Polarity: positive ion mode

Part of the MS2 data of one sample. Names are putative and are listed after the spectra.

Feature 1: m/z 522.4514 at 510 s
[504.4409, 1.000] [C32H58NO3+ (H2O lost)]
[138.0914, 0.568] [C8H12NO+]
[156.1019, 0.094] [C8H14NO2+]
[94.0651, 0.093] [C6H8N+]
[126.0914, 0.091] [C7H12NO+]
[505.4434, 0.069]
[82.0651, 0.055] [C5H8N+]
[56.0493, 0.052] [C3H6N+]
Feature 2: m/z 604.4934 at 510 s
[568.4721, 1.000] [C37H62NO3+ (2 H2O lost)]
[189.1275, 0.883] [C13H17O+]
[586.4827, 0.576] [C37H64NO4+ (H2O lost)]
[604.4963, 0.150] [C37H66NO5+ (precursor)]
[550.4623, 0.133] [C37H60NO2+ (3 H2O lost)]
[98.0602, 0.121] [C5H8NO+]
[284.2015, 0.102] [C19H26NO+]
[94.0652, 0.093] [C6H8N+]
[285.1844, 0.079] [C19H25O2+]
[364.3195, 0.070]
[569.4788, 0.065]
[302.2117, 0.059] [C19H28NO2+]
[82.0649, 0.059] [C5H8N+]
[108.0806, 0.052] [C7H10N+]
Feature 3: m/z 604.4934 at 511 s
[189.1275, 1.000] [C13H17O+]
[94.0651, 0.276] [C6H8N+]
[123.0440, 0.194] [C7H7O2+]
[147.0803, 0.187] [C10H11O+]
[98.0599, 0.185] [C5H8NO+]
[568.4697, 0.185]
[82.0651, 0.182] [C5H8N+]
[550.4628, 0.180] [C37H60NO2+ (3 H2O lost)]
[108.0807, 0.168] [C7H10N+]
[586.4861, 0.103]
[302.2115, 0.102] [C19H28NO2+]
[284.2005, 0.102] [C19H26NO+]
Feature 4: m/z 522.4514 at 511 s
[504.4409, 1.000] [C32H58NO3+ (H2O lost)]
[138.0914, 0.617] [C8H12NO+]
[94.0652, 0.110] [C6H8N+]
[126.0913, 0.110] [C7H12NO+]
[156.1021, 0.098] [C8H14NO2+]
[505.4437, 0.068]
Feature 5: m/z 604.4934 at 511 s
[568.4718, 1.000] [C37H62NO3+ (2 H2O lost)]
[189.1273, 0.958] [C13H17O+]
[586.4831, 0.633] [C37H64NO4+ (H2O lost)]
[604.4947, 0.170] [C37H66NO5+ (precursor)]
[550.4604, 0.155] [C37H60NO2+ (3 H2O lost)]
[98.0600, 0.137] [C5H8NO+]
[284.2009, 0.124] [C19H26NO+]
[94.0651, 0.103] [C6H8N+]
[285.1842, 0.091] [C19H25O2+]
[82.0651, 0.089] [C5H8N+]
[302.2116, 0.076] [C19H28NO2+]
[123.0437, 0.071] [C7H7O2+]
[569.4767, 0.071]
[147.0807, 0.069] [C10H11O+]
[364.3208, 0.068] [C23H42NO2+]
Feature 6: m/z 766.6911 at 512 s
[521.4562, 1.000] [C33H61O4+]
[467.4095, 0.918] [C29H55O4+]
[549.4874, 0.881] [C35H65O4+]
[95.0855, 0.344] [C7H11+]
Feature 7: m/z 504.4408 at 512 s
[504.4413, 1.000] [C32H58NO3+ (precursor)]
[138.0914, 0.515] [C8H12NO+]
[156.1020, 0.094] [C8H14NO2+]
[94.0651, 0.094] [C6H8N+]
[126.0914, 0.093] [C7H12NO+]
[486.4307, 0.078] [C32H56NO2+ (H2O lost)]
[82.0651, 0.051] [C5H8N+]
[56.0493, 0.051] [C3H6N+]
[93.0698, 0.024] [C7H9+]
[120.0808, 0.023] [C8H10N+]
[81.0698, 0.020]
[98.0964, 0.020]
[83.0855, 0.016]
[474.4292, 0.015]
Feature 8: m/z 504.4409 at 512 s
[504.4409, 1.000] [C32H58NO3+ (precursor)]
[138.0913, 0.566] [C8H12NO+]
[94.0650, 0.104] [C6H8N+]
[126.0913, 0.099] [C7H12NO+]
[156.1019, 0.097] [C8H14NO2+]
[486.4302, 0.082] [C32H56NO2+ (H2O lost)]
[82.0651, 0.057] [C5H8N+]
[56.0493, 0.052] [C3H6N+]
[93.0698, 0.027] [C7H9+]
[81.0698, 0.026] [C6H9+]
[120.0807, 0.024] [C8H10N+]
Feature 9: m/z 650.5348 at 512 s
[632.5237, 1.000] [C39H70NO5+ (H2O lost)]
[450.3941, 0.371] [C28H52NO3+]
[614.5129, 0.281] [C39H68NO4+ (2 H2O lost)]
[138.0913, 0.254] [C8H12NO+]
[94.0651, 0.223] [C6H8N+]
Feature 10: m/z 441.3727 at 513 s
[149.0962, 1.000] [C10H13O+]
[81.0699, 0.997] [C6H9+]
[95.0854, 0.835] [C7H11+]
[109.1013, 0.599] [C8H13+]
[107.0855, 0.557] [C8H11+]
[441.3720, 0.498] [C30H49O2+ (precursor)]
[69.0699, 0.481] [C5H9+]
[93.0698, 0.346] [C7H9+]
[121.1011, 0.327] [C9H13+]
[423.3617, 0.323] [C30H47O+ (H2O lost)]
[135.1167, 0.320] [C10H15+]
[67.0543, 0.296] [C5H7+]
[105.0700, 0.280] [C8H9+]
[119.0856, 0.254] [C9H11+]
[133.1013, 0.225] [C10H13+]
[123.1164, 0.216] [C9H15+]
[163.1120, 0.213] [C11H15O+]
[149.1321, 0.197] [C11H17+]
[147.1170, 0.177] [C11H15+]
[79.0541, 0.169] [C6H7+]
[145.1011, 0.143] [C11H13+]
[161.1329, 0.137] [C12H17+]
Feature 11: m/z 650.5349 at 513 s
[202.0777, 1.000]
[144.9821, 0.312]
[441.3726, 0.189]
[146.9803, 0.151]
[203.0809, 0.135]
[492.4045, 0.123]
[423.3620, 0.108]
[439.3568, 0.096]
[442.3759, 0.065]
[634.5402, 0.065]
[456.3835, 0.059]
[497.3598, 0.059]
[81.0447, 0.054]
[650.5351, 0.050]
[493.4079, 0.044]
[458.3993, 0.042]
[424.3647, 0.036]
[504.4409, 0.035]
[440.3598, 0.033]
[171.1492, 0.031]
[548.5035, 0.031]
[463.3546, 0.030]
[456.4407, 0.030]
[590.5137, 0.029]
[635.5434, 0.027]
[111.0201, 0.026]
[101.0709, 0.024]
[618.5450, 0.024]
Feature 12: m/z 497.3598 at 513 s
[497.3598, 1.000] [C30H50NaO4+ (precursor)]
[183.0993, 0.296] [C8H16NaO3+]
[439.3184, 0.197] [C27H44NaO3+ (C3H6O lost)]
[355.2609, 0.168] [C22H36NaO2+]
[295.2401, 0.106]
Feature 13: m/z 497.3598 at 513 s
[497.3595, 1.000] [C30H50NaO4+ (precursor)]
[183.0991, 0.196] [C8H16NaO3+]
[439.3180, 0.174] [C27H44NaO3+ (C3H6O lost)]
[355.2606, 0.129] [C22H36NaO2+]
[295.2397, 0.096]
[123.0417, 0.083] [C5H8NaO2+]
Feature 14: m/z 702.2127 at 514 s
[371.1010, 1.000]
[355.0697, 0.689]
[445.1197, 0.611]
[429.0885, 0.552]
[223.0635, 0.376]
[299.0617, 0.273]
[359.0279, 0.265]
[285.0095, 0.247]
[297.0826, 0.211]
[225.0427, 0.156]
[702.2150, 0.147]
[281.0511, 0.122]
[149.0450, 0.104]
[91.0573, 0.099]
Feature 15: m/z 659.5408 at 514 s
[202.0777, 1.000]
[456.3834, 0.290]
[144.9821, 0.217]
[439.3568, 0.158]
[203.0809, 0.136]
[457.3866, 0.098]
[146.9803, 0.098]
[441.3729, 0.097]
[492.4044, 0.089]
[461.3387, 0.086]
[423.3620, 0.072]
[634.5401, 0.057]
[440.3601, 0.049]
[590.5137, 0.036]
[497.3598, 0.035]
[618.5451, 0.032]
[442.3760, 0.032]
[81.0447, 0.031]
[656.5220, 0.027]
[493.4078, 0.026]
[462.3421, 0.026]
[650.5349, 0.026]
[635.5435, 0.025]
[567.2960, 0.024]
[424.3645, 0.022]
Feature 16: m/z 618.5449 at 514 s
[600.5346, 1.000] [C39H70NO3+ (H2O lost)]
[618.5396, 0.236] [C39H72NO4+ (precursor)]
[174.1278, 0.175] [C12H16N+]
[288.2326, 0.102] [C19H30NO+]
[582.5248, 0.084] [C39H68NO2+ (2 H2O lost)]
[82.0652, 0.073] [C5H8N+]
Feature 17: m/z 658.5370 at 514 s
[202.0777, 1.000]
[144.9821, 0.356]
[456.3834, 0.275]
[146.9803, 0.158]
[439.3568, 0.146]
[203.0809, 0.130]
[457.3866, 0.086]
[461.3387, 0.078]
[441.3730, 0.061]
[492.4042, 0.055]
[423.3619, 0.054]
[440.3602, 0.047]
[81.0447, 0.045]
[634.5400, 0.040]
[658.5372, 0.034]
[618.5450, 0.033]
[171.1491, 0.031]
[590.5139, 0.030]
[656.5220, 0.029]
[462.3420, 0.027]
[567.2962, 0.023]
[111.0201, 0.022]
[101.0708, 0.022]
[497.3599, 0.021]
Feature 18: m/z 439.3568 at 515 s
[439.3578, 1.000] [C30H47O2+ (precursor)]
[111.0805, 0.199] [C7H11O+]
[109.1011, 0.181] [C8H13+]
[81.0698, 0.181] [C6H9+]
[421.3466, 0.156] [C30H45O+ (H2O lost)]
[95.0855, 0.132] [C7H11+]
[139.0753, 0.125] [C8H11O2+]
[107.0854, 0.116] [C8H11+]
[69.0698, 0.113] [C5H9+]
[121.1012, 0.112] [C9H13+]
[135.1168, 0.105] [C10H15+]
[147.1168, 0.102] [C11H15+]
[125.0959, 0.089] [C8H13O+]
[149.1328, 0.082] [C11H17+]
[123.1166, 0.072] [C9H15+]
[93.0696, 0.067] [C7H9+]
Feature 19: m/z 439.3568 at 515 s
[439.3578, 1.000] [C30H47O2+ (precursor)]
[81.0698, 0.214] [C6H9+]
[111.0804, 0.182] [C7H11O+]
[421.3466, 0.182] [C30H45O+ (H2O lost)]
[139.0754, 0.140] [C8H11O2+]
[95.0856, 0.139] [C7H11+]
[69.0699, 0.133] [C5H9+]
[109.1011, 0.130] [C8H13+]
Feature 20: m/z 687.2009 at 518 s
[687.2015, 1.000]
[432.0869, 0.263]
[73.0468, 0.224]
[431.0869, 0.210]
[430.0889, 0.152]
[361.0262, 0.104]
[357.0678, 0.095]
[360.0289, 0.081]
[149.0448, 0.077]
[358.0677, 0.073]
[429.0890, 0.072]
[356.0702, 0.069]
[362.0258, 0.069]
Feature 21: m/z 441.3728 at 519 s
[109.1012, 1.000] [C8H13+]
[81.0699, 0.890] [C6H9+]
[95.0855, 0.793] [C7H11+]
[69.0699, 0.645] [C5H9+]
[107.0855, 0.582] [C8H11+]
[441.3715, 0.529] [C30H49O2+ (precursor)]
[93.0698, 0.505] [C7H9+]
[67.0542, 0.497] [C5H7+]
[121.1011, 0.379] [C9H13+]
[135.1170, 0.326] [C10H15+]
[423.3617, 0.321] [C30H47O+ (H2O lost)]
[119.0856, 0.285] [C9H11+]
[105.0700, 0.266] [C8H9+]
[149.1326, 0.259] [C11H17+]
[133.1012, 0.252] [C10H13+]
[147.1169, 0.218] [C11H15+]
[55.0542, 0.205] [C4H7+]
[79.0542, 0.205] [C6H7+]
Feature 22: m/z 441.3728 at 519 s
[441.3723, 1.000] [C30H49O2+ (precursor)]
[423.3620, 0.289] [C30H47O+ (H2O lost)]
[109.1012, 0.246] [C8H13+]
[95.0856, 0.144] [C7H11+]
[81.0698, 0.116] [C6H9+]
[69.0699, 0.107] [C5H9+]
[135.1169, 0.106] [C10H15+]
[107.0856, 0.099] [C8H11+]

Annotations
1 (522.4514): Tentative composition C32H60NO4+. (p = 0.75)
2 (604.4934): The ion is C37H66NO5+. (p = 0.93)
3 (604.4934): The ion is C37H66NO5+.
4 (522.4514): Tentative composition C32H60NO4+.
5 (604.4934): The ion is C37H66NO5+.
6 (766.6911): Likely formula C47H88O6 ([M+NH4]+, ion C47H92NO6+).
7 (504.4408): Tentative composition C32H58NO3+. (p = 0.67)
8 (504.4409): Tentative composition C32H58NO3+.
9 (650.5348): Level 4: C39H71NO6 | [M+H]+.
10 (441.3727): The ion is C30H49O2+. Class: Prenol lipids.
11 (650.5349): No confident match or formula.
12 (497.3598): The ion is C30H50NaO4+. Another ion of the same compound would help confirm this. (p = 0.95)
13 (497.3598): The ion is C30H50NaO4+. Another ion of the same compound would help confirm this.
14 (702.2127): No confident match or formula.
15 (659.5408): No confident match or formula.
16 (618.5449): Likely formula C39H71NO4 ([M+H]+, ion C39H72NO4+). (p = 0.87)
17 (658.5370): Unknown.
18 (439.3568): The ion is C30H47O2+. (p = 1.00) Co-elutes with 15, which gives this ion as a fragment: possibly formed in the source.
19 (439.3568): The ion is C30H47O2+. (p = 1.00)
20 (687.2009): No annotation.
21 (441.3728): The ion is C30H49O2+. Class: Prenol lipids.
22 (441.3728): The ion is C30H49O2+. (p = 1.00)
